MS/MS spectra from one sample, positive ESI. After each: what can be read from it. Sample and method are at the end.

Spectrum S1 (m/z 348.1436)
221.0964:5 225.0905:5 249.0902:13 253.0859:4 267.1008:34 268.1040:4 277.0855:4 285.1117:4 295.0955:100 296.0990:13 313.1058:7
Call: The ion is C18H22NO6+. Confidence 0.99. RT = 3.4 min.
Peak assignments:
313.1058 C18H17O5+ loss of H2O + NH3
295.0955 C18H15O4+ loss of 2 H2O + NH3
267.1008 C17H15O3+ loss of CH7NO3
249.0902 C17H13O2+ loss of CH9NO4
225.0905 C15H13O2+ loss of C3H9NO4
221.0964 C16H13O+ loss of C2H9NO5

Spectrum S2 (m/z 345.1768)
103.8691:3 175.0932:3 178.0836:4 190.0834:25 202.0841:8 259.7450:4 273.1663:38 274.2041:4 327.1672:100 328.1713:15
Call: Unknown. RT = 3.4 min

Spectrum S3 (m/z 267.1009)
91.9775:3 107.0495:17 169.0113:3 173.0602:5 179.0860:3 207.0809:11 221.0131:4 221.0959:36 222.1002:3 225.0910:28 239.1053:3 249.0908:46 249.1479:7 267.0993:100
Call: Unknown. RT = 3.4 min

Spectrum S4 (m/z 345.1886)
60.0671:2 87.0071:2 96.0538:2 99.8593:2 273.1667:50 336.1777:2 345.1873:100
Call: Not annotated. RT = 3.5 min

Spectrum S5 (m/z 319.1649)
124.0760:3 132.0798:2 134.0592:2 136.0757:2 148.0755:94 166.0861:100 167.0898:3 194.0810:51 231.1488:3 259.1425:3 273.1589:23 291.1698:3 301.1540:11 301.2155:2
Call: Likely formula C17H22N2O4 ([M+H]+, ion C17H23N2O4+). Confidence 0.95. RT = 3.5 min.
Peak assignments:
301.1540 C17H21N2O3+ loss of H2O
273.1589 C16H21N2O2+ loss of CH2O2
194.0810 C10H12NO3+ loss of C7H11NO
166.0861 C9H12NO2+ loss of C8H11NO2
148.0755 C9H10NO+ loss of C8H13NO3

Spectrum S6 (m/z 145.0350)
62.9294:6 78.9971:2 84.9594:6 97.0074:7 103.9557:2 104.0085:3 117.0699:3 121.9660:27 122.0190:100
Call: Not annotated. RT = 3.6 min

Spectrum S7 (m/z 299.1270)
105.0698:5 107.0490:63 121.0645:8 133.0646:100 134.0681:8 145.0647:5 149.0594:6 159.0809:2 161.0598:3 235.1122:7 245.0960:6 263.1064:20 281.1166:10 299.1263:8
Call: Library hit: Enterolactone; C18H18O4; [M+H]+; O=C1OCC(Cc2cccc(O)c2)C1Cc1cccc(O)c1. Compound class: Lignans, neolignans and related compounds / Furanoid lignans. RT = 3.6 min.
Peak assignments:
299.1263 precursor
281.1166 C18H17O3+ loss of H2O
263.1064 C18H15O2+ loss of 2 H2O
245.0960 C18H13O+ loss of 3 H2O
235.1122 C17H15O+ loss of CH2O2 + H2O
161.0598 C10H9O2+ loss of C8H10O2
159.0809 C11H11O+ loss of C7H8O3
149.0594 C9H9O2+ loss of C9H10O2
145.0647 C10H9O+ loss of C8H10O3
133.0646 C9H9O+ loss of C9H10O3
121.0645 C8H9O+ loss of C10H10O3
107.0490 C7H7O+ loss of C11H12O3
105.0698 C8H9+ loss of C10H10O4

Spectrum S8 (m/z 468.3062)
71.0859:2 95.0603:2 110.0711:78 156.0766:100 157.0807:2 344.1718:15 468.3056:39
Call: Likely formula C24H41N3O6 ([M+H]+, ion C24H42N3O6+). Likely class: Carboxylic acids and derivatives. Confidence 0.96. RT = 3.6 min.
Peak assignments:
468.3056 precursor
156.0766 C6H10N3O2+
110.0711 C5H8N3+

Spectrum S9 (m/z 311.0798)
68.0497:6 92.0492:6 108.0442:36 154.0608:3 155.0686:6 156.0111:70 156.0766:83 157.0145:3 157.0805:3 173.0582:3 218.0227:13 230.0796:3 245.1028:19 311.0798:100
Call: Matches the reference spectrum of Sulfadimethoxine. Formula C12H14N4O4S, ion [M+H]+, structure COc1cc(NS(=O)(=O)c2ccc(N)cc2)nc(OC)n1. Alternative with the same formula: Sulfadoxine (COc1ncnc(NS(=O)(=O)c2ccc(N)cc2)c1OC). RT = 3.6 min.
Peak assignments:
311.0798 precursor
245.1028 C12H13N4O2+ loss of H2O2S
218.0227 C6H8N3O4S+ loss of C6H7N
156.0766 C6H10N3O2+ loss of C6H5NO2S
156.0111 C6H6NO2S+ loss of C6H9N3O2
154.0608 C6H8N3O2+ loss of C6H7NO2S
108.0442 C6H6NO+
92.0492 C6H6N+

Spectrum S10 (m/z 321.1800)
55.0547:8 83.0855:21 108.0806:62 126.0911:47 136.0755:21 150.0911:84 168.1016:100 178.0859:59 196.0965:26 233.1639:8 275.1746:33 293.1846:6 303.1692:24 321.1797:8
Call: Likely formula C17H24N2O4 ([M+H]+, ion C17H25N2O4+). Confidence 0.92. RT = 3.7 min.
Peak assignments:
321.1797 precursor
303.1692 C17H23N2O3+ loss of H2O
293.1846 C16H25N2O3+ loss of CO
275.1746 C16H23N2O2+ loss of CH2O2
233.1639 C14H21N2O+ loss of C3H4O3
196.0965 C10H14NO3+ loss of C7H11NO
178.0859 C10H12NO2+ loss of C7H13NO2
168.1016 C9H14NO2+ loss of C8H11NO2
150.0911 C9H12NO+ loss of C8H13NO3
136.0755 C8H10NO+ loss of C9H15NO3
126.0911 C7H12NO+ loss of C10H13NO3
108.0806 C7H10N+
83.0855 C6H11+
55.0547 C4H7+

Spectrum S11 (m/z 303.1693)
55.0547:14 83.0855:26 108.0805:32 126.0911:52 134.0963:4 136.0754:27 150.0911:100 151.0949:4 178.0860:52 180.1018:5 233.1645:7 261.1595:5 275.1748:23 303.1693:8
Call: The ion is C17H23N2O3+. Confidence 0.99. May be an in-source fragment of S10. RT = 3.7 min.
Peak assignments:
303.1693 precursor
275.1748 C16H23N2O2+ loss of CO
261.1595 C15H21N2O2+ loss of C2H2O
233.1645 C14H21N2O+ loss of C3H2O2
180.1018 C10H14NO2+ loss of C7H9NO
178.0860 C10H12NO2+ loss of C7H11NO
150.0911 C9H12NO+ loss of C8H11NO2
136.0754 C8H10NO+ loss of C9H13NO2
126.0911 C7H12NO+ loss of C10H11NO2
108.0805 C7H10N+ loss of C10H13NO3
83.0855 C6H11+
55.0547 C4H7+

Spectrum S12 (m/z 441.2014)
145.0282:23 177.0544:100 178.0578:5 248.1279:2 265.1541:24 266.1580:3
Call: Diferuloyl putrescine, C24H28N2O6, [M+H]+, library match (level 2). SMILES C(=CC(=O)NCCCCNC(=O)C=Cc1ccc(O)c(OC)c1)c1ccc(O)c(OC)c1. RT = 3.8 min.
Peak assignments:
265.1541 C14H21N2O3+ loss of C10H8O3
248.1279 C14H18NO3+ loss of C10H11NO3
177.0544 C10H9O3+ feruloyl acylium
145.0282 C9H5O2+

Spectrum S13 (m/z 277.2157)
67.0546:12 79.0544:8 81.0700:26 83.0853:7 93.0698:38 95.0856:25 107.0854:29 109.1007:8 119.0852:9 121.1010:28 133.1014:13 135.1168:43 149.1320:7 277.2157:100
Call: The ion is C18H29O2+. Likely class: Fatty Acyls. Confidence 1.00. RT = 3.8 min.
Peak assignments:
277.2157 precursor
149.1320 C11H17+ loss of C7H12O2
135.1168 C10H15+ loss of C8H14O2
133.1014 C10H13+ loss of C8H16O2
121.1010 C9H13+ loss of C9H16O2
119.0852 C9H11+ loss of C9H18O2
109.1007 C8H13+ loss of C10H16O2
107.0854 C8H11+ loss of C10H18O2
95.0856 C7H11+ loss of C11H18O2
93.0698 C7H9+ loss of C11H20O2
83.0853 C6H11+ loss of C12H18O2
81.0700 C6H9+ loss of C12H20O2
79.0544 C6H7+ loss of C12H22O2
67.0546 C5H7+

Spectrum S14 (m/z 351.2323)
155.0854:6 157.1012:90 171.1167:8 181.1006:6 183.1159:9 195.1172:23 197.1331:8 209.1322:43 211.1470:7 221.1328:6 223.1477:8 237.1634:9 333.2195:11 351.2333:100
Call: The ion is C24H31O2+. Confidence 0.96. RT = 3.9 min.
Peak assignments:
351.2333 precursor
237.1634 C18H21+ loss of C6H10O2
223.1477 C17H19+ loss of C7H12O2
221.1328 C17H17+ loss of C7H14O2
211.1470 C16H19+ loss of C8H12O2
209.1322 C16H17+ loss of C8H14O2
197.1331 C15H17+ loss of C9H14O2
195.1172 C15H15+ loss of C9H16O2
183.1159 C14H15+ loss of C10H16O2
181.1006 C14H13+ loss of C10H18O2
171.1167 C13H15+ loss of C11H16O2
157.1012 C12H13+ loss of C12H18O2
155.0854 C12H11+ loss of C12H20O2

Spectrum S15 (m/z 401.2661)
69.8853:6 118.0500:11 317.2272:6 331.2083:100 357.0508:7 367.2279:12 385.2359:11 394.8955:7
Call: No annotation. RT = 3.9 min

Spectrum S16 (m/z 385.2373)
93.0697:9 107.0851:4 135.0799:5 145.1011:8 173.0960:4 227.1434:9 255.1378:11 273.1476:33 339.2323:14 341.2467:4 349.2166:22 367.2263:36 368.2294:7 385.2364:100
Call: The ion is C24H33O4+. Likely class: Steroids and steroid derivatives. Confidence 1.00. RT = 4.0 min.
Peak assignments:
385.2364 precursor
367.2263 C24H31O3+ loss of H2O
349.2166 C24H29O2+ loss of 2 H2O
341.2467 C23H33O2+ loss of CO2
339.2323 C23H31O2+ loss of CH2O2
273.1476 C17H21O3+ loss of C7H12O
255.1378 C17H19O2+ loss of C7H14O2
227.1434 C16H19O+ loss of C8H14O3
173.0960 C12H13O+
145.1011 C11H13+
135.0799 C9H11O+
107.0851 C8H11+
93.0697 C7H9+

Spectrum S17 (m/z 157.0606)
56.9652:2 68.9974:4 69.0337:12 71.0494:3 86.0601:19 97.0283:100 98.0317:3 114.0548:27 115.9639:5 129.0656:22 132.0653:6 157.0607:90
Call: Likely formula C6H8N2O3 ([M+H]+, ion C6H9N2O3+). Likely class: Diazines. Confidence 0.98. RT = 4.0 min.
Candidates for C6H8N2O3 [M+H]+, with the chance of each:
5-ethyl-1,3-diazinane-2,4,6-trione, CCC1C(=O)NC(=O)NC1=O, p=0.44
6-(hydroxymethylidene)-5-methyl-1,3-diazinane-2,4-dione, CC1C(=O)NC(=O)NC1=CO, p=0.09
4-methyl-2,6-dioxo-1,3-diazinane-5-carbaldehyde, CC1NC(=O)NC(=O)C1C=O, p=0.04
other, p=0.43
Peak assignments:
157.0607 precursor
129.0656 C5H9N2O2+ loss of CO
114.0548 C5H8NO2+ loss of HNCO
97.0283 C5H5O2+ loss of CH4N2O
86.0601 C4H8NO+ loss of C2HNO2
69.0337 C4H5O+ loss of C2H4N2O2

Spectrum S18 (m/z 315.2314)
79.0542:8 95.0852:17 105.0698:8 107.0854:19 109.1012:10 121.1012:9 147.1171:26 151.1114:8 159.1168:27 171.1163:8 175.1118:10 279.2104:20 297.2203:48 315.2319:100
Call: The ion is C21H31O2+. Likely class: Steroids and steroid derivatives. Confidence 1.00. RT = 4.0 min.
Peak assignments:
315.2319 precursor
297.2203 C21H29O+ loss of H2O
279.2104 C21H27+ loss of 2 H2O
175.1118 C12H15O+ loss of C9H16O
171.1163 C13H15+ loss of C8H16O2
159.1168 C12H15+ loss of C9H16O2
151.1114 C10H15O+ loss of C11H16O
147.1171 C11H15+ loss of C10H16O2
121.1012 C9H13+ loss of C12H18O2
109.1012 C8H13+
107.0854 C8H11+
105.0698 C8H9+
95.0852 C7H11+
79.0542 C6H7+

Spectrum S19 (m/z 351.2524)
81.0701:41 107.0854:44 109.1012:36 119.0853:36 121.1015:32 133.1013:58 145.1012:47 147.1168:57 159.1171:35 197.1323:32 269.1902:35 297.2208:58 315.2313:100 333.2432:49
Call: Likely formula C21H34O4 ([M+H]+, ion C21H35O4+). Confidence 0.93. RT = 4.0 min.
Candidates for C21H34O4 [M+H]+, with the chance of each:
3alpha,20alpha,21-Trihydroxy-5beta-pregnane-11-one, CC12CC(=O)C3C(CCC4CC(O)CCC43C)C1CCC2C(O)CO, p=0.30
Pregnanetriolone, CC(O)C1(O)CCC2C3CCC4CC(O)CCC4(C)C3C(=O)CC21C, p=0.07
other, p=0.63
Peak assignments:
333.2432 C21H33O3+ loss of H2O
315.2313 C21H31O2+ loss of 2 H2O
297.2208 C21H29O+ loss of 3 H2O
269.1902 C19H25O+ loss of C2H10O3
159.1171 C12H15+ loss of C9H20O4
147.1168 C11H15+
145.1012 C11H13+
133.1013 C10H13+
121.1015 C9H13+
119.0853 C9H11+
109.1012 C8H13+
107.0854 C8H11+
81.0701 C6H9+

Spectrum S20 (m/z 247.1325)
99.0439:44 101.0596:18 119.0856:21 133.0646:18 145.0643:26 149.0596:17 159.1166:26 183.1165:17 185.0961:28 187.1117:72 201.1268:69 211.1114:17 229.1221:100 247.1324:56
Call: The ion is C15H19O3+. Confidence 1.00. RT = 4.0 min.
Peak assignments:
247.1324 precursor
229.1221 C15H17O2+ loss of H2O
211.1114 C15H15O+ loss of 2 H2O
201.1268 C14H17O+ loss of CH2O2
187.1117 C13H15O+ loss of C2H4O2
185.0961 C13H13O+ loss of C2H6O2
183.1165 C14H15+ loss of CH2O2 + H2O
159.1166 C12H15+ loss of C3H4O3
149.0596 C9H9O2+ loss of C6H10O
145.0643 C10H9O+ loss of C5H10O2
133.0646 C9H9O+ loss of C6H10O2
119.0856 C9H11+ loss of C6H8O3
101.0596 C5H9O2+ loss of C10H10O
99.0439 C5H7O2+ loss of C10H12O

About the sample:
Sample origin: Rattus norvegicus
Mass spectrometer: Q Exactive
Study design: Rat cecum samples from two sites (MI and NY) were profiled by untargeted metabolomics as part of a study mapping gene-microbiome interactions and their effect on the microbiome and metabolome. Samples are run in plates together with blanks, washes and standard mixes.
Setting: site NY
Extract: 50% MeOH
Material: cecum
Method: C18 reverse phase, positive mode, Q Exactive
Title: CMI - SEED - Cecum Metabolomics
MassIVE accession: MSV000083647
